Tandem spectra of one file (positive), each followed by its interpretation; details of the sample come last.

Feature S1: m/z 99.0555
(99.0555,100) = C4H7N2O+ precursor, (57.0451,55) = C2H5N2+ (C2H2O lost), (56.0497,44) = C3H6N+ (HNCO lost)
(72.0446,28) = C3H6NO+ (HCN lost), (58.0289,16) = C2H4NO+ (C2H3N lost), (57.9351,10)
(82.0287,10) = C4H4NO+ (NH3 lost), (95.0493,10), (54.0339,10) = C3H4N+ (CH3NO lost)
ID: Tentative composition C4H7N2O+. Eluted at 271 s.

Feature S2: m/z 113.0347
(113.0348,100) = C4H5N2O2+ precursor, (70.0291,66) = C3H4NO+ (HNCO lost), (96.0082,47) = C4H2NO2+ (NH3 lost)
(71.9405,27), (71.9299,8), (68.0135,7) = C3H2NO+ (CH3NO lost)
(53.0025,7) = C3HO+ (CH4N2O lost)
ID: Ion C4H5N2O2+, likely [M+H]+ of C4H4N2O2; structure open. Eluted at 224 s.
Chance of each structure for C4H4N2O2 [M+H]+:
Uracil, O=c1cc[nH]c(=O)[nH]1, p=38%
none of these, p=62%

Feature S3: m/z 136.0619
(136.0619,100) = C5H6N5+ precursor, (119.0354,29) = C5H3N4+ (NH3 lost), (91.0545,24)
(92.0248,15) = C4H2N3+ (CH4N2 lost), (72.9374,13), (67.0294,12) = C3H3N2+ (C2H3N3 lost)
(55.9346,12), (94.0404,8) = C4H4N3+ (CH2N2 lost), (53.9396,7)
(65.0391,6)
ID: Composition C5H6N5+; not identified further. Eluted at 167 s.

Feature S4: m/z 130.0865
(84.0446,100) = C4H6NO+ (C2H6O lost), (56.0499,43) = C3H6N+ (C3H6O2 lost), (84.0810,42) = C5H10N+ (CH2O2 lost)
(97.0080,16), (67.0547,7) = C5H7+ (CH5NO2 lost), (88.8770,7)
(112.0757,7) = C6H10NO+ (H2O lost), (130.0868,6) = C6H12NO2+ precursor
ID: Composition C6H12NO2+; not identified further. Eluted at 171 s.

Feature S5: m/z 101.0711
(59.0607,100) = C2H7N2+ (C2H2O lost), (101.0713,16) = C4H9N2O+ precursor, (55.0546,13)
(83.0608,9) = C4H7N2+ (H2O lost)
ID: Ion C4H9N2O+, likely [M+H]+ of C4H8N2O; structure open. Eluted at 278 s.

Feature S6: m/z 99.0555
(99.0555,100) = C4H7N2O+ precursor, (57.0450,42) = C2H5N2+ (C2H2O lost), (56.0498,24) = C3H6N+ (HNCO lost)
(72.9375,19), (58.0289,18) = C2H4NO+ (C2H3N lost), (54.0342,16) = C3H4N+ (CH3NO lost)
(88.8868,12)
ID: Composition C4H7N2O+; not identified further. Eluted at 174 s.

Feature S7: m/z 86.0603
(86.0603,100) = C4H8NO+ precursor, (69.0338,15) = C4H5O+ (NH3 lost), (58.0654,9) = C3H8N+ (CO lost)
(64.9667,6)
ID: Composition C4H8NO+; not identified further. Eluted at 187 s.
Chance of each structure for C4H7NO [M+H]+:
3-aminobut-3-en-2-one, C=C(N)C(C)=O, p=28%
Methacrylamide, C=C(C)C(N)=O, p=12%
crotonoamide, CC=CC(N)=O, p=9%
none of these, p=51%

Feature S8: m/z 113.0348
(113.0347,100) = C4H5N2O2+ precursor, (70.0289,71) = C3H4NO+ (HNCO lost), (96.0081,45) = C4H2NO2+ (NH3 lost)
(71.9405,33), (71.9295,13), (53.9394,11)
(68.0132,6) = C3H2NO+ (CH3NO lost), (89.9511,6), (70.0654,5)
(68.0495,5)
ID: Ion C4H5N2O2+, likely [M+H]+ of C4H4N2O2; structure open. Eluted at 192 s.
Chance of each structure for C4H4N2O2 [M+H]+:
Uracil, O=c1cc[nH]c(=O)[nH]1, p=30%
none of these, p=70%

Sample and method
Instrument: Orbitrap Fusion Lumos
Study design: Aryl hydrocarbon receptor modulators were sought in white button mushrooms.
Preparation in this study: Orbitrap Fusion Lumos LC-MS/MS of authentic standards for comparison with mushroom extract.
Run type: standard
Material: 2-mercaptobenzothiazole
Project: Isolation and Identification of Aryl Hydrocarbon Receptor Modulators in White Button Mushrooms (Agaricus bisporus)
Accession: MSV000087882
